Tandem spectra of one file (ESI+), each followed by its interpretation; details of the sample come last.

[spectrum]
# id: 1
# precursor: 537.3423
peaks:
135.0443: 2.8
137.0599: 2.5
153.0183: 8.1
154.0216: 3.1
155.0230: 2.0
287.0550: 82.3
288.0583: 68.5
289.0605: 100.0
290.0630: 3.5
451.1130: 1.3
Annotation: Unknown. CE 27.5.

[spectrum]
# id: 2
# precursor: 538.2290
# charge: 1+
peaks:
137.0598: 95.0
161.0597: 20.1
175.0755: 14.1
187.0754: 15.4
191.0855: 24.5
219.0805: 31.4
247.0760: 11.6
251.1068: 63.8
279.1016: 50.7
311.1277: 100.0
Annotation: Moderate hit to Dehydrodiconiferyl alcohol 4-O-beta-D-glucopyranoside, COc1cc(C2Oc3c(OC)cc(C=CCO)cc3C2CO)ccc1OC1OC(CO)C(O)C(O)C1O; C26H32O11 as [M+NH4]+. The formula is firmer than the structure. Compound class: Phenylpropanoids and polyketides > 2-arylbenzofuran flavonoids. CE 27.5.
Peaks:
137.0598 = C8H9O2+
161.0597 = C10H9O2+
175.0755 = C11H11O2+
187.0754 = C12H11O2+
191.0855 = C15H11+
219.0805 = C16H11O+
247.0760 = C17H11O2+
251.1068 = C17H15O2+
279.1016 = C18H15O3+
311.1277 = C19H19O4+

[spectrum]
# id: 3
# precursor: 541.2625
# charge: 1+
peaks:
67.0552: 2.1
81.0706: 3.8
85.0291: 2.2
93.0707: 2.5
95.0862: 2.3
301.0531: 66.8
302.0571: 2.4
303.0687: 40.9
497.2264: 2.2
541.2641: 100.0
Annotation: C25H42NaO11+; most likely C25H42O11 as [M+Na]+. No structure assigned. CE 27.5.
Peaks:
81.0706 = C6H9+
301.0531 = C10H14NaO9+
303.0687 = C10H16NaO9+
541.2641 = C25H42NaO11+ precursor

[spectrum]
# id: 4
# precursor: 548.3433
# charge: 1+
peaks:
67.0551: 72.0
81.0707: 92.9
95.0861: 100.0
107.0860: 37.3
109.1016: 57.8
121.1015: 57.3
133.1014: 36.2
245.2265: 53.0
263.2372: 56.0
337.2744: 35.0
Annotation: C27H50NO10+; most likely C27H46O10 as [M+NH4]+. No structure assigned. Class: Fatty Acyls. CE 27.5.
Peaks:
67.0551 = C5H7+
81.0707 = C6H9+
95.0861 = C7H11+
107.0860 = C8H11+
109.1016 = C8H13+
121.1015 = C9H13+
133.1014 = C10H13+
245.2265 = C18H29+
263.2372 = C18H31O+
337.2744 = C21H37O3+
Ranked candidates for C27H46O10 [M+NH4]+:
CCCCCC=CCC=CCCCCCCCC(=O)OCC(O)COC1OC(C(=O)O)C(O)C(O)C1O, p=0.20
other, p=0.80

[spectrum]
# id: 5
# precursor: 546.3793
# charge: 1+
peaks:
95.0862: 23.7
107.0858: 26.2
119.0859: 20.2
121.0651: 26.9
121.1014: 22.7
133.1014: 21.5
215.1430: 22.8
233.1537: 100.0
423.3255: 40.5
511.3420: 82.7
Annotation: C32H52NO6+; most likely C32H48O6 as [M+NH4]+. No structure assigned. Class: Prenol lipids. CE 27.5.
Peaks:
95.0862 = C7H11+
107.0858 = C8H11+
119.0859 = C9H11+
121.0651 = C8H9O+
121.1014 = C9H13+
133.1014 = C10H13+
215.1430 = C15H19O+
233.1537 = C15H21O2+
423.3255 = C29H43O2+
511.3420 = C32H47O5+

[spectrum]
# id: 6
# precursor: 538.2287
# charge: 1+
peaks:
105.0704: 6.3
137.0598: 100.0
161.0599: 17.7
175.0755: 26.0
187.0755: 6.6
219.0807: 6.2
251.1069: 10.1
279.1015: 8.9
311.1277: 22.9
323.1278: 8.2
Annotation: Level 2: Dehydrodiconiferyl alcohol 4-O-beta-D-glucopyranoside | C26H32O11 | [M+NH4]+ | COc1cc(C2Oc3c(OC)cc(C=CCO)cc3C2CO)ccc1OC1OC(CO)C(O)C(O)C1O Isomers are not excluded. Compound class: Phenylpropanoids and polyketides / 2-arylbenzofuran flavonoids. CE 27.5.
Peaks:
137.0598 = C8H9O2+
161.0599 = C10H9O2+
175.0755 = C11H11O2+
187.0755 = C12H11O2+
219.0807 = C16H11O+
251.1069 = C17H15O2+
279.1015 = C18H15O3+
311.1277 = C19H19O4+

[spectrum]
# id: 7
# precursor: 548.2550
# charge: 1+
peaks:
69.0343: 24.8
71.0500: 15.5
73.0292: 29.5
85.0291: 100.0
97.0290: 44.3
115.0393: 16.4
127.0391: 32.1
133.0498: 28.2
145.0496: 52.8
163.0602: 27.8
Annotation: C21H42NO15+; most likely C21H38O15 as [M+NH4]+. No structure assigned. Class: Organooxygen compounds. CE 27.5.
Peaks:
69.0343 = C4H5O+
71.0500 = C4H7O+
73.0292 = C3H5O2+
85.0291 = C4H5O2+
97.0290 = C5H5O2+
115.0393 = C5H7O3+
127.0391 = C6H7O3+
133.0498 = C5H9O4+
145.0496 = C6H9O4+
163.0602 = C6H11O5+

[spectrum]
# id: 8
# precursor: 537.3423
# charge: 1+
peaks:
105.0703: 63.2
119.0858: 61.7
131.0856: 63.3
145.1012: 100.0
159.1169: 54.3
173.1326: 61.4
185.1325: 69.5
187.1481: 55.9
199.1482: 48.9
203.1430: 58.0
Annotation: C30H49O8+; most likely C30H48O8 as [M+H]+. No structure assigned. CE 27.5.
Peaks:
105.0703 = C8H9+
119.0858 = C9H11+
131.0856 = C10H11+
145.1012 = C11H13+
159.1169 = C12H15+
173.1326 = C13H17+
185.1325 = C14H17+
187.1481 = C14H19+
199.1482 = C15H19+
203.1430 = C14H19O+

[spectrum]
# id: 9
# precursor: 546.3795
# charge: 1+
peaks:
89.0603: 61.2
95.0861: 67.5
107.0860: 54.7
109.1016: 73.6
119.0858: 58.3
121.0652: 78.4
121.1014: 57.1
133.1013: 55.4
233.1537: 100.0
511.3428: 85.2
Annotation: Level 3: related to the [M+NH4]+ ion of Alisol B 23-acetate, CC(=O)OC(CC(C)C1=C2CC(O)C3C4(C)CCC(=O)C(C)(C)C4CCC3(C)C2(C)CC1)C1OC1(C)C, with +O -H2 (+13.9793 Da). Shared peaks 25, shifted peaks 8. So [M+NH4]+ of C32H48O6. Treat the relationship as a lead only. CE 27.5.
Peaks:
95.0861 = C7H11+
107.0860 = C8H11+
109.1016 = C8H13+
119.0858 = C9H11+
121.0652 = C8H9O+
121.1014 = C9H13+
133.1013 = C10H13+
233.1537 = C15H21O2+
511.3428 = C32H47O5+

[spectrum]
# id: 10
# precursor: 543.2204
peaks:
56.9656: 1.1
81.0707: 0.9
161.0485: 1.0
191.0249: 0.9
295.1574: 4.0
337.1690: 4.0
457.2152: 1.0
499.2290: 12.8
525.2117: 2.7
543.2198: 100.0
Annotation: Unknown. CE 27.5.

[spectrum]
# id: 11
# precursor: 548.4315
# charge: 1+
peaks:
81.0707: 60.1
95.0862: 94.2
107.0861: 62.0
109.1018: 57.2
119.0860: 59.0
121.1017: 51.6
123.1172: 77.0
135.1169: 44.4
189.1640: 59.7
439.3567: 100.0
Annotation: C33H58NO5+; most likely C33H54O5 as [M+NH4]+. No structure assigned. CE 27.5.
Peaks:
81.0707 = C6H9+
95.0862 = C7H11+
107.0861 = C8H11+
109.1018 = C8H13+
119.0860 = C9H11+
121.1017 = C9H13+
123.1172 = C9H15+
135.1169 = C10H15+
189.1640 = C14H21+
439.3567 = C30H47O2+

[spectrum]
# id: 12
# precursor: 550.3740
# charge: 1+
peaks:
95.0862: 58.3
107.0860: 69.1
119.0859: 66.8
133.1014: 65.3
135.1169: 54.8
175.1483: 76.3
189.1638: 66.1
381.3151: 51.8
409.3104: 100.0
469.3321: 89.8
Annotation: C31H52NO7+; most likely C31H48O7 as [M+NH4]+. No structure assigned. CE 27.5.
Peaks:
95.0862 = C7H11+
107.0860 = C8H11+
119.0859 = C9H11+
133.1014 = C10H13+
135.1169 = C10H15+
175.1483 = C13H19+
189.1638 = C14H21+
381.3151 = C27H41O+
409.3104 = C28H41O2+
469.3321 = C30H45O4+

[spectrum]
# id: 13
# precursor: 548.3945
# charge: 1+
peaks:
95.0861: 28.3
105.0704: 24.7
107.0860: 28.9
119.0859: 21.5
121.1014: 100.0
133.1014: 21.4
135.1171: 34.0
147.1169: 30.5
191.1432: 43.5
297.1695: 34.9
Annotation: C32H54NO6+; most likely C32H50O6 as [M+NH4]+. No structure assigned. Class: Prenol lipids. CE 27.5.
Peaks:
95.0861 = C7H11+
105.0704 = C8H9+
107.0860 = C8H11+
119.0859 = C9H11+
121.1014 = C9H13+
133.1014 = C10H13+
135.1171 = C10H15+
147.1169 = C11H15+
191.1432 = C13H19O+
297.1695 = C16H25O5+

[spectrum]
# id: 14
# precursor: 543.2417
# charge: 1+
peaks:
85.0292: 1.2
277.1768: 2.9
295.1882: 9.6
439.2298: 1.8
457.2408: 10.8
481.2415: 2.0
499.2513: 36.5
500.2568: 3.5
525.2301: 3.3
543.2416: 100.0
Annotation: C24H40NaO12+; most likely C24H40O12 as [M+Na]+. No structure assigned. CE 27.5.
Peaks:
295.1882 = C15H28NaO4+
457.2408 = C21H38NaO9+
481.2415 = C23H38NaO9+
499.2513 = C23H40NaO10+
543.2416 = C24H40NaO12+ precursor

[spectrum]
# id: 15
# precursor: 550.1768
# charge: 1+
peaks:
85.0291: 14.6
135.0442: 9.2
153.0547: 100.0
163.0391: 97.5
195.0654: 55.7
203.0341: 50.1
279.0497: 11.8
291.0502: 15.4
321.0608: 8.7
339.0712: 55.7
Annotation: Ion formula C22H32NO15+; adduct and structure open. CE 27.5.
Peaks:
85.0291 = C4H5O2+
135.0442 = C8H7O2+
153.0547 = C8H9O3+
163.0391 = C9H7O3+
195.0654 = C10H11O4+
203.0341 = C11H7O4+
279.0497 = C13H11O7+
291.0502 = C14H11O7+
339.0712 = C15H15O9+

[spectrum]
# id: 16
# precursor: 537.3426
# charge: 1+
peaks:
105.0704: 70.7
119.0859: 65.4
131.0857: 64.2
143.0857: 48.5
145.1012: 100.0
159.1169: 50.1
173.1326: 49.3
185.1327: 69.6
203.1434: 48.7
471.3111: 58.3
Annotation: C30H49O8+; most likely C30H48O8 as [M+H]+. No structure assigned. CE 27.5.
Peaks:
105.0704 = C8H9+
119.0859 = C9H11+
131.0857 = C10H11+
143.0857 = C11H11+
145.1012 = C11H13+
159.1169 = C12H15+
173.1326 = C13H17+
185.1327 = C14H17+
203.1434 = C14H19O+
471.3111 = C29H43O5+

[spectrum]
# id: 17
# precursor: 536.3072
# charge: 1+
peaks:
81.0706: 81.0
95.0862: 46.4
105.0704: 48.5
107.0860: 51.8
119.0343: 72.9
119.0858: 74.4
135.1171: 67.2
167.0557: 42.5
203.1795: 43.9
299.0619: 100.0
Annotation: C25H46NO11+; most likely C25H42O11 as [M+NH4]+. No structure assigned. CE 27.5.
Peaks:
81.0706 = C6H9+
95.0862 = C7H11+
105.0704 = C8H9+
107.0860 = C8H11+
119.0343 = C4H7O4+
119.0858 = C9H11+
135.1171 = C10H15+
167.0557 = C5H11O6+
203.1795 = C15H23+
299.0619 = C9H15O11+

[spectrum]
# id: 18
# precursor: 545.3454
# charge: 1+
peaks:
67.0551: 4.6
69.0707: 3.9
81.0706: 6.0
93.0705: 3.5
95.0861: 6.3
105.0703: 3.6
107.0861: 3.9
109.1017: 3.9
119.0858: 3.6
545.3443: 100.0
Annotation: C30H50NaO7+; most likely C30H50O7 as [M+Na]+. No structure assigned. CE 27.5.
Peaks:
67.0551 = C5H7+
69.0707 = C5H9+
81.0706 = C6H9+
93.0705 = C7H9+
95.0861 = C7H11+
105.0703 = C8H9+
107.0861 = C8H11+
109.1017 = C8H13+
119.0858 = C9H11+
545.3443 = C30H50NaO7+ precursor

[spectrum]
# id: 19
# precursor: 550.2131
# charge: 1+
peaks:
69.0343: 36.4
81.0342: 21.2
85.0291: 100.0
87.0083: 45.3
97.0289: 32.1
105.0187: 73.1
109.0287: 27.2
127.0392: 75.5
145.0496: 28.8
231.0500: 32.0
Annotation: C23H36NO14+; most likely C23H32O14 as [M+NH4]+. No structure assigned. Class: Organooxygen compounds. CE 27.5.
Peaks:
69.0343 = C4H5O+
81.0342 = C5H5O+
85.0291 = C4H5O2+
87.0083 = C3H3O3+
97.0289 = C5H5O2+
105.0187 = C3H5O4+
109.0287 = C6H5O2+
127.0392 = C6H7O3+
145.0496 = C6H9O4+
231.0500 = C9H11O7+

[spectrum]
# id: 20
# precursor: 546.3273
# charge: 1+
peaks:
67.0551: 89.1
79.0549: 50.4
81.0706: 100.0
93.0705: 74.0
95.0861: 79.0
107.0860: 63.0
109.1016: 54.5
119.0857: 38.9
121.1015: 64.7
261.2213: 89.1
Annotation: C27H48NO10+; most likely C27H44O10 as [M+NH4]+. No structure assigned. Class: Fatty Acyls. CE 27.5.
Peaks:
67.0551 = C5H7+
79.0549 = C6H7+
81.0706 = C6H9+
93.0705 = C7H9+
95.0861 = C7H11+
107.0860 = C8H11+
109.1016 = C8H13+
119.0857 = C9H11+
121.1015 = C9H13+
261.2213 = C18H29O+
Ranked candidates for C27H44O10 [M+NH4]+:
CCC=CCC=CCC=CCCCCCCCC(=O)OCC(O)COC1OC(C(=O)O)C(O)C(O)C1O (in silico), p=0.13
other, p=0.87

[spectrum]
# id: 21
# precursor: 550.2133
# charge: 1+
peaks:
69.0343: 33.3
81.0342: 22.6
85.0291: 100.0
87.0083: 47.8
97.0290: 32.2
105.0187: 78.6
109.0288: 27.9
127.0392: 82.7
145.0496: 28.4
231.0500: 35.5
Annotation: C23H36NO14+; most likely C23H32O14 as [M+NH4]+. No structure assigned. Class: Organooxygen compounds. CE 27.5.
Peaks:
69.0343 = C4H5O+
81.0342 = C5H5O+
85.0291 = C4H5O2+
87.0083 = C3H3O3+
97.0290 = C5H5O2+
105.0187 = C3H5O4+
109.0288 = C6H5O2+
127.0392 = C6H7O3+
145.0496 = C6H9O4+
231.0500 = C9H11O7+

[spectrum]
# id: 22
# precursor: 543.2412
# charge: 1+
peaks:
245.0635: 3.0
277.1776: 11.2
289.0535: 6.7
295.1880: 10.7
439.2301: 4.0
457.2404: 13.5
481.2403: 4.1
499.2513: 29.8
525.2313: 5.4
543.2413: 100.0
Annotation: C24H40NaO12+; most likely C24H40O12 as [M+Na]+. No structure assigned. CE 27.5.
Peaks:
245.0635 = C8H14NaO7+
277.1776 = C15H26NaO3+
289.0535 = C9H14NaO9+
295.1880 = C15H28NaO4+
439.2301 = C21H36NaO8+
457.2404 = C21H38NaO9+
499.2513 = C23H40NaO10+
525.2313 = C24H38NaO11+
543.2413 = C24H40NaO12+ precursor

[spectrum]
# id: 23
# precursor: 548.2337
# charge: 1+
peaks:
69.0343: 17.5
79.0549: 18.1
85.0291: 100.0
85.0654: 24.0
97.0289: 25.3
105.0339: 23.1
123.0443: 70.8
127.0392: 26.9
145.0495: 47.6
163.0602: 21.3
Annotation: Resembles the [M+NH4]+ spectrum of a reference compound (C=CCc1ccc(OC2OC(COC3OC(CO)C(O)C(O)C3O)C(O)C(O)C2O)c(O)c1, m/z 492.2076); the precursor differs by +C3H4O. (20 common, 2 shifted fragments) That gives C24H34O13 ([M+NH4]+). The link is tentative. CE 27.5.
Peaks:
69.0343 = C4H5O+
79.0549 = C6H7+
85.0291 = C4H5O2+
97.0289 = C5H5O2+
105.0339 = C7H5O+
123.0443 = C7H7O2+
127.0392 = C6H7O3+
145.0495 = C6H9O4+
163.0602 = C6H11O5+

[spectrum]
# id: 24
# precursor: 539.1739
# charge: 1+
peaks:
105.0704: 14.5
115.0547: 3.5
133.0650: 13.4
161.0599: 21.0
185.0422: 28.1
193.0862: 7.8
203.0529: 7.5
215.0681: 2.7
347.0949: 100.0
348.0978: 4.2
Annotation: C23H32NaO13+; most likely C23H32O13 as [M+Na]+. No structure assigned. CE 27.5.
Peaks:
105.0704 = C8H9+
133.0650 = C9H9O+
161.0599 = C10H9O2+
185.0422 = C6H10NaO5+
193.0862 = C11H13O3+
203.0529 = C6H12NaO6+
347.0949 = C12H20NaO10+

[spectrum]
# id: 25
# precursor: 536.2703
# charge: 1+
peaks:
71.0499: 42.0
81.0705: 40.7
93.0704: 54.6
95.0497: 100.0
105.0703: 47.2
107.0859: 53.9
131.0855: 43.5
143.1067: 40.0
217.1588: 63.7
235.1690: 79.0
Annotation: C24H42NO12+; most likely C24H38O12 as [M+NH4]+. No structure assigned. CE 27.5.
Peaks:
71.0499 = C4H7O+
81.0705 = C6H9+
93.0704 = C7H9+
95.0497 = C6H7O+
105.0703 = C8H9+
107.0859 = C8H11+
131.0855 = C10H11+
143.1067 = C8H15O2+
217.1588 = C15H21O+
235.1690 = C15H23O2+

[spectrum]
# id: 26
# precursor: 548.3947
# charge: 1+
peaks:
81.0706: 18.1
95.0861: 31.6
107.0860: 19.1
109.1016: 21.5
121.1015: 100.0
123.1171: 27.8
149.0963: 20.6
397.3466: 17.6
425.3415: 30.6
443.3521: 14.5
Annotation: Ion formula C32H54NO6+; adduct and structure open. CE 27.5.
Peaks:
81.0706 = C6H9+
95.0861 = C7H11+
107.0860 = C8H11+
109.1016 = C8H13+
121.1015 = C9H13+
123.1171 = C9H15+
149.0963 = C10H13O+
397.3466 = C28H45O+
425.3415 = C29H45O2+
443.3521 = C29H47O3+

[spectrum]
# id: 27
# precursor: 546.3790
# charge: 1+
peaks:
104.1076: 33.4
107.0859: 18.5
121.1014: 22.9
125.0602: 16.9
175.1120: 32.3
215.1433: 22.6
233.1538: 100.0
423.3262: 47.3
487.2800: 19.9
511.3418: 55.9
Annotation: Ion formula C32H52NO6+; adduct and structure open. Class: Prenol lipids. CE 27.5.
Peaks:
107.0859 = C8H11+
121.1014 = C9H13+
125.0602 = C7H9O2+
175.1120 = C12H15O+
215.1433 = C15H19O+
233.1538 = C15H21O2+
423.3262 = C29H43O2+
511.3418 = C32H47O5+

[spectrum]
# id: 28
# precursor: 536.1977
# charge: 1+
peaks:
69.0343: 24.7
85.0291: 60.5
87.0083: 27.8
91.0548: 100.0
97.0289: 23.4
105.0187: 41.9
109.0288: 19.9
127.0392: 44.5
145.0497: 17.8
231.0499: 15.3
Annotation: C22H34NO14+; most likely C22H30O14 as [M+NH4]+. No structure assigned. Class: Organooxygen compounds. CE 27.5.
Peaks:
69.0343 = C4H5O+
85.0291 = C4H5O2+
87.0083 = C3H3O3+
91.0548 = C7H7+
97.0289 = C5H5O2+
105.0187 = C3H5O4+
109.0288 = C6H5O2+
127.0392 = C6H7O3+
145.0497 = C6H9O4+
231.0499 = C9H11O7+

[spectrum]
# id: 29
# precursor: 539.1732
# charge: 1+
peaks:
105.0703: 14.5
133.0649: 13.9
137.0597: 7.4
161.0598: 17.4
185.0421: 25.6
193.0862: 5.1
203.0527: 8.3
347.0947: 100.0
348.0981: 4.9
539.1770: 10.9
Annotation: C23H32NaO13+; most likely C23H32O13 as [M+Na]+. No structure assigned. CE 27.5.
Peaks:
105.0703 = C8H9+
133.0649 = C9H9O+
137.0597 = C8H9O2+
161.0598 = C10H9O2+
185.0421 = C6H10NaO5+
193.0862 = C11H13O3+
203.0527 = C6H12NaO6+
347.0947 = C12H20NaO10+
539.1770 = C23H32NaO13+ precursor

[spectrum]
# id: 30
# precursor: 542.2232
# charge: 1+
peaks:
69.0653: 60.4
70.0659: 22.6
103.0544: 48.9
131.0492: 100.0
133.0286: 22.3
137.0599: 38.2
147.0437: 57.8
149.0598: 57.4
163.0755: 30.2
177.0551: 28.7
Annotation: Ion formula C25H36NO12+; adduct and structure open. CE 27.5.
Peaks:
103.0544 = C8H7+
131.0492 = C9H7O+
133.0286 = C8H5O2+
137.0599 = C8H9O2+
147.0437 = C9H7O2+
149.0598 = C9H9O2+
163.0755 = C10H11O2+
177.0551 = C10H9O3+

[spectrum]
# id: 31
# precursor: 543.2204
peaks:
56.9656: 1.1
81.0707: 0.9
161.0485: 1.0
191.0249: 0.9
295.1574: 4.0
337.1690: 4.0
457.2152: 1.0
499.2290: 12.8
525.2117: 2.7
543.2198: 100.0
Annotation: No annotation. CE 27.5.

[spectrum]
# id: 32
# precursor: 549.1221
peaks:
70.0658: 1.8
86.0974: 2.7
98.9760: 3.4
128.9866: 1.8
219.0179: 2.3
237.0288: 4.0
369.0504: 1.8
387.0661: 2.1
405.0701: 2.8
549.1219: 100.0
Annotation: Unassigned. CE 27.5.

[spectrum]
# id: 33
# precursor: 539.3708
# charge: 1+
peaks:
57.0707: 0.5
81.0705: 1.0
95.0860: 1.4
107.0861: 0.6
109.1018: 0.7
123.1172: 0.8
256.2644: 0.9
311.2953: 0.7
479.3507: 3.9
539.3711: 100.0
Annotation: C32H52NaO5+; most likely C32H52O5 as [M+Na]+. No structure assigned. CE 27.5.
Peaks:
57.0707 = C4H9+
81.0705 = C6H9+
95.0860 = C7H11+
107.0861 = C8H11+
109.1018 = C8H13+
123.1172 = C9H15+
311.2953 = C20H39O2+
479.3507 = C30H48NaO3+
539.3711 = C32H52NaO5+ precursor

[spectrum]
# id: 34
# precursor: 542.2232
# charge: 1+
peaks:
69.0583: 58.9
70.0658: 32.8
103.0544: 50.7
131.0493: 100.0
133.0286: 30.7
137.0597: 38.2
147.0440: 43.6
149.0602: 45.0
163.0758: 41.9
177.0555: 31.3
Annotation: Ion formula C25H36NO12+; adduct and structure open. CE 27.5.
Peaks:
103.0544 = C8H7+
131.0493 = C9H7O+
133.0286 = C8H5O2+
137.0597 = C8H9O2+
147.0440 = C9H7O2+
149.0602 = C9H9O2+
163.0758 = C10H11O2+
177.0555 = C10H9O3+

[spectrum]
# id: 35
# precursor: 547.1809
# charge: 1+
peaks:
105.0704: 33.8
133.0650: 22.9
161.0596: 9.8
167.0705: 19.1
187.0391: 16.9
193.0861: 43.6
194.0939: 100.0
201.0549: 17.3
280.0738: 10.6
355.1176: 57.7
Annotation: C27H31O12+; most likely C27H30O12 as [M+H]+. No structure assigned. CE 27.5.
Peaks:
105.0704 = C8H9+
133.0650 = C9H9O+
161.0596 = C10H9O2+
167.0705 = C9H11O3+
187.0391 = C11H7O3+
193.0861 = C11H13O3+
194.0939 = C11H14O3+•
201.0549 = C12H9O3+
280.0738 = C17H12O4+•
355.1176 = C20H19O6+

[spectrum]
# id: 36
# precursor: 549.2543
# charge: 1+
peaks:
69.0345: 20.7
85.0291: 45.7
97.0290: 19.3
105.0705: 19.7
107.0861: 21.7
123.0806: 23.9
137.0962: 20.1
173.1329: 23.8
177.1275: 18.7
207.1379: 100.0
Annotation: Ion formula C25H41O13+; adduct and structure open. CE 27.5.
Peaks:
69.0345 = C4H5O+
85.0291 = C4H5O2+
97.0290 = C5H5O2+
105.0705 = C8H9+
107.0861 = C8H11+
123.0806 = C8H11O+
137.0962 = C9H13O+
173.1329 = C13H17+
177.1275 = C12H17O+
207.1379 = C13H19O2+

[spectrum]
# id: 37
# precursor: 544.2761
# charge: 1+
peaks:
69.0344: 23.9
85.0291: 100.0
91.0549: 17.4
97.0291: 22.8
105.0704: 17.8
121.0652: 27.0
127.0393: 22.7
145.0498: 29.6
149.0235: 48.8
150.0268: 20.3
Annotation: C26H42NO11+; most likely C26H38O11 as [M+NH4]+. No structure assigned. CE 27.5.
Peaks:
69.0344 = C4H5O+
85.0291 = C4H5O2+
91.0549 = C7H7+
97.0291 = C5H5O2+
105.0704 = C8H9+
121.0652 = C8H9O+
127.0393 = C6H7O3+
145.0498 = C6H9O4+
149.0235 = C8H5O3+

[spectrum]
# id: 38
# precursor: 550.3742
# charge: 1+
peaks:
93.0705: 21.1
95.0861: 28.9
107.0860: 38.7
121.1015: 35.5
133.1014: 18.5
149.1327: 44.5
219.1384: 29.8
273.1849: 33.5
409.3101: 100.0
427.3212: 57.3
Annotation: Ion formula C31H52NO7+; adduct and structure open. CE 27.5.
Peaks:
93.0705 = C7H9+
95.0861 = C7H11+
107.0860 = C8H11+
121.1015 = C9H13+
133.1014 = C10H13+
149.1327 = C11H17+
219.1384 = C14H19O2+
273.1849 = C18H25O2+
409.3101 = C28H41O2+
427.3212 = C28H43O3+

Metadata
Organism listed for the study: Platycodon grandiflorus
Instrument: Q Exactive
Title: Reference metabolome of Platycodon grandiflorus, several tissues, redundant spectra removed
